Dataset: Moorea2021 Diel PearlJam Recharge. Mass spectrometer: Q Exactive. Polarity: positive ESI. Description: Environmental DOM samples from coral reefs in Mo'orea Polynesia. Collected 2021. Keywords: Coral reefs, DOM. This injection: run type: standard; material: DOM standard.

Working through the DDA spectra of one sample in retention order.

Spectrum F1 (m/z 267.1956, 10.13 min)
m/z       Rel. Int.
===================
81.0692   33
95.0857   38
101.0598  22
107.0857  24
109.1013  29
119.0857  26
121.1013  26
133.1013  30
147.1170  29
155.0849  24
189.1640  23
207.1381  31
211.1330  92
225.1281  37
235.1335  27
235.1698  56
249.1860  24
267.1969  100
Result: Ion formula C16H27O3+; adduct and structure open.
Assigned peaks: 81.0692 = C6H9+ (C10H18O3 lost) | 95.0857 = C7H11+ (C9H16O3 lost) | 101.0598 = C5H9O2+ (C11H18O lost) | 107.0857 = C8H11+ (C8H16O3 lost) | 109.1013 = C8H13+ (C8H14O3 lost) | 119.0857 = C9H11+ (C7H16O3 lost) | 121.1013 = C9H13+ (C7H14O3 lost) | 133.1013 = C10H13+ (C6H14O3 lost) | 147.1170 = C11H15+ (C5H12O3 lost) | 189.1640 = C14H21+ (C2H6O3 lost) | 207.1381 = C13H19O2+ (C3H8O lost) | 211.1330 = C12H19O3+ (C4H8 lost) | 235.1698 = C15H23O2+ (CH4O lost) | 249.1860 = C16H25O2+ (H2O lost) | 267.1969 = C16H27O3+ precursor

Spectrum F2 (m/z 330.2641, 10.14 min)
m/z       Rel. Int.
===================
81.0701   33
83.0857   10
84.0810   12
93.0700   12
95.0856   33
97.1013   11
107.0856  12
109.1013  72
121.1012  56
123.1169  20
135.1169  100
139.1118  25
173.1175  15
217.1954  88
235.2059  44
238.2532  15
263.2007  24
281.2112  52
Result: Ion formula C18H36NO4+; adduct and structure open.
Assigned peaks: 81.0701 = C6H9+ | 83.0857 = C6H11+ | 93.0700 = C7H9+ | 95.0856 = C7H11+ | 97.1013 = C7H13+ | 107.0856 = C8H11+ | 109.1013 = C8H13+ | 121.1012 = C9H13+ | 123.1169 = C9H15+ | 135.1169 = C10H15+ (C8H21NO4 lost) | 139.1118 = C9H15O+ (C9H21NO3 lost) | 173.1175 = C9H17O3+ (C9H19NO lost) | 217.1954 = C16H25+ (C2H11NO4 lost) | 235.2059 = C16H27O+ (C2H9NO3 lost) | 238.2532 = C16H32N+ (C2H4O4 lost) | 263.2007 = C17H27O2+ (CH9NO2 lost) | 281.2112 = C17H29O3+ (CH7NO lost)

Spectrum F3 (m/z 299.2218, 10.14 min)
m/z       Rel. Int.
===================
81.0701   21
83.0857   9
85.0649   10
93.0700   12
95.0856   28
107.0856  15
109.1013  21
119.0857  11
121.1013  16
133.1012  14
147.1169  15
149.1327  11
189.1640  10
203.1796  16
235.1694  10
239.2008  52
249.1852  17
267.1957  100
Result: Ion C17H31O4+, likely [M+H]+ of C17H30O4; structure open.
Assigned peaks: 81.0701 = C6H9+ | 83.0857 = C6H11+ | 85.0649 = C5H9O+ | 93.0700 = C7H9+ | 95.0856 = C7H11+ | 107.0856 = C8H11+ (C9H20O4 lost) | 109.1013 = C8H13+ (C9H18O4 lost) | 119.0857 = C9H11+ (C8H20O4 lost) | 121.1013 = C9H13+ (C8H18O4 lost) | 133.1012 = C10H13+ (C7H18O4 lost) | 147.1169 = C11H15+ (C6H16O4 lost) | 149.1327 = C11H17+ (C6H14O4 lost) | 189.1640 = C14H21+ (C3H10O4 lost) | 203.1796 = C15H23+ (C2H8O4 lost) | 235.1694 = C15H23O2+ (C2H8O2 lost) | 239.2008 = C15H27O2+ (C2H4O2 lost) | 249.1852 = C16H25O2+ (CH6O2 lost) | 267.1957 = C16H27O3+ (CH4O lost)

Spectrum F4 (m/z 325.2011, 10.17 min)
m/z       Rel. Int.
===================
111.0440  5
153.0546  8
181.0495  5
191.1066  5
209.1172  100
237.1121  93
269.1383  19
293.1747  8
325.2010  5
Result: Best ion formula, uncertain: C18H29O5+.
Assigned peaks: 111.0440 = C6H7O2+ | 153.0546 = C8H9O3+ (C10H20O2 lost) | 181.0495 = C9H9O4+ (C9H20O lost) | 191.1066 = C12H15O2+ (C6H14O3 lost) | 209.1172 = C12H17O3+ (C6H12O2 lost) | 237.1121 = C13H17O4+ (C5H12O lost) | 269.1383 = C14H21O5+ (C4H8 lost) | 293.1747 = C17H25O4+ (CH4O lost) | 325.2010 = C18H29O5+ precursor

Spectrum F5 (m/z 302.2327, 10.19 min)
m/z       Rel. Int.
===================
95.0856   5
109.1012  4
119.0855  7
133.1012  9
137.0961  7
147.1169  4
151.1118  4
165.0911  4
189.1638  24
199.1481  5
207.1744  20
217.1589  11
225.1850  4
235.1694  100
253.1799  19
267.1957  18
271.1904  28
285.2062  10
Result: Ion formula C16H32NO4+; adduct and structure open.
Assigned peaks: 95.0856 = C7H11+ | 109.1012 = C8H13+ (C8H19NO4 lost) | 119.0855 = C9H11+ (C7H21NO4 lost) | 133.1012 = C10H13+ (C6H19NO4 lost) | 137.0961 = C9H13O+ (C7H19NO3 lost) | 147.1169 = C11H15+ (C5H17NO4 lost) | 151.1118 = C10H15O+ (C6H17NO3 lost) | 189.1638 = C14H21+ (C2H11NO4 lost) | 199.1481 = C15H19+ (CH13NO4 lost) | 207.1744 = C14H23O+ (C2H9NO3 lost) | 217.1589 = C15H21O+ (CH11NO3 lost) | 225.1850 = C14H25O2+ (C2H7NO2 lost) | 235.1694 = C15H23O2+ (CH9NO2 lost) | 253.1799 = C15H25O3+ (CH7NO lost) | 267.1957 = C16H27O3+ (H2O + NH3 lost) | 271.1904 = C15H27O4+ (CH5N lost) | 285.2062 = C16H29O4+ (NH3 lost)

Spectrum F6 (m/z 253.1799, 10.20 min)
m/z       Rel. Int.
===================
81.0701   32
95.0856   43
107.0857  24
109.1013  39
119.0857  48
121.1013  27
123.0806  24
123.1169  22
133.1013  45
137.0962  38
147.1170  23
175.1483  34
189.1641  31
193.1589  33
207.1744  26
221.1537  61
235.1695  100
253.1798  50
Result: Ion formula C15H25O3+; adduct and structure open.
Assigned peaks: 81.0701 = C6H9+ (C9H16O3 lost) | 95.0856 = C7H11+ (C8H14O3 lost) | 107.0857 = C8H11+ (C7H14O3 lost) | 109.1013 = C8H13+ (C7H12O3 lost) | 119.0857 = C9H11+ (C6H14O3 lost) | 121.1013 = C9H13+ (C6H12O3 lost) | 123.0806 = C8H11O+ (C7H14O2 lost) | 123.1169 = C9H15+ (C6H10O3 lost) | 133.1013 = C10H13+ (C5H12O3 lost) | 137.0962 = C9H13O+ (C6H12O2 lost) | 147.1170 = C11H15+ (C4H10O3 lost) | 175.1483 = C13H19+ (C2H6O3 lost) | 189.1641 = C14H21+ (CH2O2 + H2O lost) | 193.1589 = C13H21O+ (C2H4O2 lost) | 207.1744 = C14H23O+ (CH2O2 lost) | 221.1537 = C14H21O2+ (CH4O lost) | 235.1695 = C15H23O2+ (H2O lost) | 253.1798 = C15H25O3+ precursor

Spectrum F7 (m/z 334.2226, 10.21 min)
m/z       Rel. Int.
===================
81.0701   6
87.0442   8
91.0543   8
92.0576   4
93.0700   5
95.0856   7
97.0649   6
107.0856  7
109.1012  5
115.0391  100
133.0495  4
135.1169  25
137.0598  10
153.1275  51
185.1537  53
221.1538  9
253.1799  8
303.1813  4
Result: Ion C16H32NO6+, likely [M+NH4]+ of C16H28O6; structure open. Class: Fatty Acyls.
Assigned peaks: 81.0701 = C6H9+ | 87.0442 = C4H7O2+ | 91.0543 = C7H7+ | 93.0700 = C7H9+ | 95.0856 = C7H11+ | 97.0649 = C6H9O+ | 107.0856 = C8H11+ | 109.1012 = C8H13+ | 115.0391 = C5H7O3+ | 135.1169 = C10H15+ (C6H17NO6 lost) | 137.0598 = C8H9O2+ (C8H23NO4 lost) | 153.1275 = C10H17O+ (C6H15NO5 lost) | 185.1537 = C11H21O2+ (C5H11NO4 lost) | 221.1538 = C14H21O2+ (C2H11NO4 lost) | 253.1799 = C15H25O3+ (CH7NO3 lost) | 303.1813 = C15H27O6+ (CH5N lost)

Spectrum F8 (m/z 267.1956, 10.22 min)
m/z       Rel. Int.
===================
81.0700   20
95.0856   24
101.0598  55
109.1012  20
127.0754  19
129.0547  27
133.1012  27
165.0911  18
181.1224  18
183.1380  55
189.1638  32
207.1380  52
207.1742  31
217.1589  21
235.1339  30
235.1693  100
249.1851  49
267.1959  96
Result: Ion formula C16H27O3+; adduct and structure open.
Assigned peaks: 81.0700 = C6H9+ (C10H18O3 lost) | 95.0856 = C7H11+ (C9H16O3 lost) | 101.0598 = C5H9O2+ (C11H18O lost) | 109.1012 = C8H13+ (C8H14O3 lost) | 127.0754 = C7H11O2+ (C9H16O lost) | 129.0547 = C6H9O3+ (C10H18 lost) | 133.1012 = C10H13+ (C6H14O3 lost) | 165.0911 = C10H13O2+ (C6H14O lost) | 181.1224 = C11H17O2+ (C5H10O lost) | 183.1380 = C11H19O2+ (C5H8O lost) | 189.1638 = C14H21+ (C2H6O3 lost) | 207.1380 = C13H19O2+ (C3H8O lost) | 207.1742 = C14H23O+ (C2H4O2 lost) | 217.1589 = C15H21O+ (CH6O2 lost) | 235.1693 = C15H23O2+ (CH4O lost) | 249.1851 = C16H25O2+ (H2O lost) | 267.1959 = C16H27O3+ precursor

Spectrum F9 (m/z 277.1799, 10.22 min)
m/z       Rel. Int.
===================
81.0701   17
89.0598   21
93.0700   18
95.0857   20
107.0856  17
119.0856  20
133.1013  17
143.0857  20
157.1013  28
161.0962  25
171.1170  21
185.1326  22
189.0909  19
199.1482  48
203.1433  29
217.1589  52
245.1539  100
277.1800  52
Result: Ion formula C17H25O3+; adduct and structure open.
Assigned peaks: 81.0701 = C6H9+ (C11H16O3 lost) | 93.0700 = C7H9+ (C10H16O3 lost) | 95.0857 = C7H11+ (C10H14O3 lost) | 107.0856 = C8H11+ (C9H14O3 lost) | 119.0856 = C9H11+ (C8H14O3 lost) | 133.1013 = C10H13+ (C7H12O3 lost) | 143.0857 = C11H11+ (C6H14O3 lost) | 157.1013 = C12H13+ (C5H12O3 lost) | 161.0962 = C11H13O+ (C6H12O2 lost) | 171.1170 = C13H15+ (C4H10O3 lost) | 185.1326 = C14H17+ (C3H8O3 lost) | 189.0909 = C12H13O2+ (C5H12O lost) | 199.1482 = C15H19+ (C2H6O3 lost) | 203.1433 = C14H19O+ (C3H6O2 lost) | 217.1589 = C15H21O+ (C2H4O2 lost) | 245.1539 = C16H21O2+ (CH4O lost) | 277.1800 = C17H25O3+ precursor

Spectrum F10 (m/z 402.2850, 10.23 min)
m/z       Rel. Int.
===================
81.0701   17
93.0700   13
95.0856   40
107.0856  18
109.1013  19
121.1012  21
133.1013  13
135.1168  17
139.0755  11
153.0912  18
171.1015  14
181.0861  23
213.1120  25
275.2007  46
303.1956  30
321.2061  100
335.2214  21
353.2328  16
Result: Ion C21H40NO6+, likely [M+NH4]+ of C21H36O6; structure open.
Assigned peaks: 81.0701 = C6H9+ | 93.0700 = C7H9+ | 95.0856 = C7H11+ | 107.0856 = C8H11+ | 109.1013 = C8H13+ | 121.1012 = C9H13+ | 133.1013 = C10H13+ | 135.1168 = C10H15+ | 139.0755 = C8H11O2+ | 153.0912 = C9H13O2+ | 171.1015 = C9H15O3+ | 181.0861 = C10H13O3+ | 213.1120 = C11H17O4+ (C10H23NO2 lost) | 275.2007 = C18H27O2+ (C3H13NO4 lost) | 303.1956 = C19H27O3+ (C2H13NO3 lost) | 321.2061 = C19H29O4+ (C2H11NO2 lost) | 335.2214 = C20H31O4+ (CH9NO2 lost) | 353.2328 = C20H33O5+ (CH7NO lost)

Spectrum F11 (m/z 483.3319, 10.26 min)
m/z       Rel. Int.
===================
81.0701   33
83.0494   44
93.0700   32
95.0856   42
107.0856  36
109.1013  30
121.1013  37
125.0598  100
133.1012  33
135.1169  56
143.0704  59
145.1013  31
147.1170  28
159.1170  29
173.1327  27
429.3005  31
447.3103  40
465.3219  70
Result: Ion formula C27H47O7+; adduct and structure open.
Assigned peaks: 81.0701 = C6H9+ | 83.0494 = C5H7O+ | 93.0700 = C7H9+ | 95.0856 = C7H11+ | 107.0856 = C8H11+ | 109.1013 = C8H13+ | 121.1013 = C9H13+ | 125.0598 = C7H9O2+ | 133.1012 = C10H13+ | 135.1169 = C10H15+ | 143.0704 = C7H11O3+ | 145.1013 = C11H13+ | 147.1170 = C11H15+ | 159.1170 = C12H15+ | 173.1327 = C13H17+ | 429.3005 = C27H41O4+ (3 H2O lost) | 447.3103 = C27H43O5+ (2 H2O lost) | 465.3219 = C27H45O6+ (H2O lost)

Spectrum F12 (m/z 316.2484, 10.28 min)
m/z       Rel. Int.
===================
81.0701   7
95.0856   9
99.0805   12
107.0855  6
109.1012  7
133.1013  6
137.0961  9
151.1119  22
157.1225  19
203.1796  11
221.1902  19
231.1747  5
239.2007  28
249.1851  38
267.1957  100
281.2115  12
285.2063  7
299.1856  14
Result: Ion formula C17H34NO4+; adduct and structure open.
Assigned peaks: 81.0701 = C6H9+ | 95.0856 = C7H11+ | 99.0805 = C6H11O+ | 107.0855 = C8H11+ | 109.1012 = C8H13+ | 133.1013 = C10H13+ (C7H21NO4 lost) | 137.0961 = C9H13O+ (C8H21NO3 lost) | 151.1119 = C10H15O+ (C7H19NO3 lost) | 157.1225 = C9H17O2+ (C8H17NO2 lost) | 203.1796 = C15H23+ (C2H11NO4 lost) | 221.1902 = C15H25O+ (C2H9NO3 lost) | 231.1747 = C16H23O+ (CH11NO3 lost) | 239.2007 = C15H27O2+ (C2H7NO2 lost) | 249.1851 = C16H25O2+ (CH9NO2 lost) | 267.1957 = C16H27O3+ (CH7NO lost) | 281.2115 = C17H29O3+ (H2O + NH3 lost) | 285.2063 = C16H29O4+ (CH5N lost)

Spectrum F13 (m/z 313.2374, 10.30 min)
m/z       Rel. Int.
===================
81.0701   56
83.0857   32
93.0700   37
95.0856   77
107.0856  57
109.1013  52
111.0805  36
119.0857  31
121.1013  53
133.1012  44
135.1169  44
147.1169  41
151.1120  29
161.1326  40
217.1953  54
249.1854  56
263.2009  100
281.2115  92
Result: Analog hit: methyl (2E,6E,10R)-10,11-dihydroxy-3,7,11-trimethyldodeca-2,6-dienoate | COC(=O)C=C(C)CCC=C(C)CCC(O)C(C)(C)O | [M+H]+ | delta +28.0313 | +C2H4. (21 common, 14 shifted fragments) Ion C18H33O4+, neutral C18H32O4. The formula is firmer than the structure.
Assigned peaks: 81.0701 = C6H9+ | 83.0857 = C6H11+ | 93.0700 = C7H9+ | 95.0856 = C7H11+ | 107.0856 = C8H11+ | 109.1013 = C8H13+ | 111.0805 = C7H11O+ | 119.0857 = C9H11+ (C9H22O4 lost) | 121.1013 = C9H13+ (C9H20O4 lost) | 133.1012 = C10H13+ (C8H20O4 lost) | 135.1169 = C10H15+ (C8H18O4 lost) | 147.1169 = C11H15+ (C7H18O4 lost) | 151.1120 = C10H15O+ (C8H18O3 lost) | 161.1326 = C12H17+ (C6H16O4 lost) | 217.1953 = C16H25+ (C2H8O4 lost) | 263.2009 = C17H27O2+ (CH6O2 lost) | 281.2115 = C17H29O3+ (CH4O lost)

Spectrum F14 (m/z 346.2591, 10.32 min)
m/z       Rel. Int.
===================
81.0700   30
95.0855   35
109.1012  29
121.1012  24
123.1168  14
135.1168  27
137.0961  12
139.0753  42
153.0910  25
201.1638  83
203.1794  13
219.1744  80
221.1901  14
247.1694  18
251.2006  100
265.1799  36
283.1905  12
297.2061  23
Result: Ion formula C18H36NO5+; adduct and structure open.
Assigned peaks: 81.0700 = C6H9+ | 95.0855 = C7H11+ | 109.1012 = C8H13+ | 121.1012 = C9H13+ | 123.1168 = C9H15+ | 135.1168 = C10H15+ | 137.0961 = C9H13O+ | 139.0753 = C8H11O2+ | 153.0910 = C9H13O2+ (C9H23NO3 lost) | 201.1638 = C15H21+ (C3H15NO5 lost) | 203.1794 = C15H23+ (C3H13NO5 lost) | 219.1744 = C15H23O+ (C3H13NO4 lost) | 221.1901 = C15H25O+ (C3H11NO4 lost) | 247.1694 = C16H23O2+ (C2H13NO3 lost) | 251.2006 = C16H27O2+ (C2H9NO3 lost) | 265.1799 = C16H25O3+ (C2H11NO2 lost) | 283.1905 = C16H27O4+ (C2H9NO lost) | 297.2061 = C17H29O4+ (CH7NO lost)

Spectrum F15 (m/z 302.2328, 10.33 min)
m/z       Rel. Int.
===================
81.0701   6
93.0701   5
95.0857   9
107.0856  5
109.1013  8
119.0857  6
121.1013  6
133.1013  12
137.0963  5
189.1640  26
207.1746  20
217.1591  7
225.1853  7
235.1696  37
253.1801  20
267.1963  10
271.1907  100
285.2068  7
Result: Ion formula C16H32NO4+; adduct and structure open.
Assigned peaks: 81.0701 = C6H9+ | 93.0701 = C7H9+ | 95.0857 = C7H11+ | 107.0856 = C8H11+ (C8H21NO4 lost) | 109.1013 = C8H13+ (C8H19NO4 lost) | 119.0857 = C9H11+ (C7H21NO4 lost) | 121.1013 = C9H13+ (C7H19NO4 lost) | 133.1013 = C10H13+ (C6H19NO4 lost) | 137.0963 = C9H13O+ (C7H19NO3 lost) | 189.1640 = C14H21+ (C2H11NO4 lost) | 207.1746 = C14H23O+ (C2H9NO3 lost) | 217.1591 = C15H21O+ (CH11NO3 lost) | 225.1853 = C14H25O2+ (C2H7NO2 lost) | 235.1696 = C15H23O2+ (CH9NO2 lost) | 253.1801 = C15H25O3+ (CH7NO lost) | 267.1963 = C16H27O3+ (H2O + NH3 lost) | 271.1907 = C15H27O4+ (CH5N lost) | 285.2068 = C16H29O4+ (NH3 lost)

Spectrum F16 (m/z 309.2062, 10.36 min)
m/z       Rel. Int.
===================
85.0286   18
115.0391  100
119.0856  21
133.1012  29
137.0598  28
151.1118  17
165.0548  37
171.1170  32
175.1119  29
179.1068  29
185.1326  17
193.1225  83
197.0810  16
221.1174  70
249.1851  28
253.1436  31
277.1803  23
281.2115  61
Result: Ion formula C18H29O4+; adduct and structure open.
Assigned peaks: 85.0286 = C4H5O2+ | 115.0391 = C5H7O3+ (C13H22O lost) | 119.0856 = C9H11+ (C9H18O4 lost) | 133.1012 = C10H13+ (C8H16O4 lost) | 137.0598 = C8H9O2+ (C10H20O2 lost) | 151.1118 = C10H15O+ (C8H14O3 lost) | 165.0548 = C9H9O3+ (C9H20O lost) | 175.1119 = C12H15O+ (C6H14O3 lost) | 179.1068 = C11H15O2+ (C7H14O2 lost) | 193.1225 = C12H17O2+ (C6H12O2 lost) | 197.0810 = C10H13O4+ (C8H16 lost) | 221.1174 = C13H17O3+ (C5H12O lost) | 249.1851 = C16H25O2+ (C2H4O2 lost) | 253.1436 = C14H21O4+ (C4H8 lost) | 277.1803 = C17H25O3+ (CH4O lost) | 281.2115 = C17H29O3+ (CO lost)

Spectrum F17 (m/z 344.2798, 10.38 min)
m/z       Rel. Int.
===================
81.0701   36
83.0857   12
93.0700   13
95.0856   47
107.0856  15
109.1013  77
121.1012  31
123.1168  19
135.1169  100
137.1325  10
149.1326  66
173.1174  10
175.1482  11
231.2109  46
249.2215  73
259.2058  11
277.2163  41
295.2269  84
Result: Ion C19H38NO4+, likely [M+NH4]+ of C19H34O4; structure open.
Assigned peaks: 81.0701 = C6H9+ | 83.0857 = C6H11+ | 93.0700 = C7H9+ | 95.0856 = C7H11+ | 107.0856 = C8H11+ | 109.1013 = C8H13+ | 121.1012 = C9H13+ | 123.1168 = C9H15+ | 135.1169 = C10H15+ | 137.1325 = C10H17+ | 149.1326 = C11H17+ (C8H21NO4 lost) | 173.1174 = C9H17O3+ (C10H21NO lost) | 175.1482 = C13H19+ (C6H19NO4 lost) | 231.2109 = C17H27+ (C2H11NO4 lost) | 249.2215 = C17H29O+ (C2H9NO3 lost) | 259.2058 = C18H27O+ (CH11NO3 lost) | 277.2163 = C18H29O2+ (CH9NO2 lost) | 295.2269 = C18H31O3+ (CH7NO lost)

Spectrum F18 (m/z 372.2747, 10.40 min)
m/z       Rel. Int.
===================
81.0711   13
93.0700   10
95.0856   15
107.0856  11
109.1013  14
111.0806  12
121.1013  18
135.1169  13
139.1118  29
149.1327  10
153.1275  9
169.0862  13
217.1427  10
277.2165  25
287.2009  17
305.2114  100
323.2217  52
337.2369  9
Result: Ion C20H38NO5+, likely [M+NH4]+ of C20H34O5; structure open.
Assigned peaks: 93.0700 = C7H9+ | 95.0856 = C7H11+ | 107.0856 = C8H11+ | 109.1013 = C8H13+ | 111.0806 = C7H11O+ | 121.1013 = C9H13+ | 135.1169 = C10H15+ | 139.1118 = C9H15O+ | 149.1327 = C11H17+ | 153.1275 = C10H17O+ | 169.0862 = C9H13O3+ | 217.1427 = C11H21O4+ (C9H17NO lost) | 277.2165 = C18H29O2+ (C2H9NO3 lost) | 287.2009 = C19H27O2+ (CH11NO3 lost) | 305.2114 = C19H29O3+ (CH9NO2 lost) | 323.2217 = C19H31O4+ (CH7NO lost) | 337.2369 = C20H33O4+ (H2O + NH3 lost)

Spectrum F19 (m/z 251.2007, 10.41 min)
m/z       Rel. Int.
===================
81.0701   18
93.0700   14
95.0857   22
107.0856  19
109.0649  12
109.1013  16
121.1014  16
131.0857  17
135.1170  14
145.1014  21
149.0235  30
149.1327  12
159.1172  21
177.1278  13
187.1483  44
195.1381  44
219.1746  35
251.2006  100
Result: Ion formula C16H27O2+; adduct and structure open.
Assigned peaks: 81.0701 = C6H9+ (C10H18O2 lost) | 93.0700 = C7H9+ (C9H18O2 lost) | 95.0857 = C7H11+ (C9H16O2 lost) | 107.0856 = C8H11+ (C8H16O2 lost) | 109.0649 = C7H9O+ (C9H18O lost) | 109.1013 = C8H13+ (C8H14O2 lost) | 121.1014 = C9H13+ (C7H14O2 lost) | 131.0857 = C10H11+ (C6H16O2 lost) | 135.1170 = C10H15+ (C6H12O2 lost) | 149.1327 = C11H17+ (C5H10O2 lost) | 177.1278 = C12H17O+ (C4H10O lost) | 187.1483 = C14H19+ (C2H8O2 lost) | 195.1381 = C12H19O2+ (C4H8 lost) | 219.1746 = C15H23O+ (CH4O lost) | 251.2006 = C16H27O2+ precursor

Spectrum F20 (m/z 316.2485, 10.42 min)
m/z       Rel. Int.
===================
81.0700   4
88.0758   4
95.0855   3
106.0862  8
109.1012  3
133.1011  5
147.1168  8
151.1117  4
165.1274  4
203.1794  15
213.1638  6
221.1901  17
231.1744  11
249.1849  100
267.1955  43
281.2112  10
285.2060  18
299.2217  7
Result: Ion formula C17H34NO4+; adduct and structure open.
Assigned peaks: 133.1011 = C10H13+ (C7H21NO4 lost) | 147.1168 = C11H15+ (C6H19NO4 lost) | 151.1117 = C10H15O+ (C7H19NO3 lost) | 165.1274 = C11H17O+ (C6H17NO3 lost) | 203.1794 = C15H23+ (C2H11NO4 lost) | 213.1638 = C16H21+ (CH13NO4 lost) | 221.1901 = C15H25O+ (C2H9NO3 lost) | 231.1744 = C16H23O+ (CH11NO3 lost) | 249.1849 = C16H25O2+ (CH9NO2 lost) | 267.1955 = C16H27O3+ (CH7NO lost) | 281.2112 = C17H29O3+ (H2O + NH3 lost) | 285.2060 = C16H29O4+ (CH5N lost) | 299.2217 = C17H31O4+ (NH3 lost)
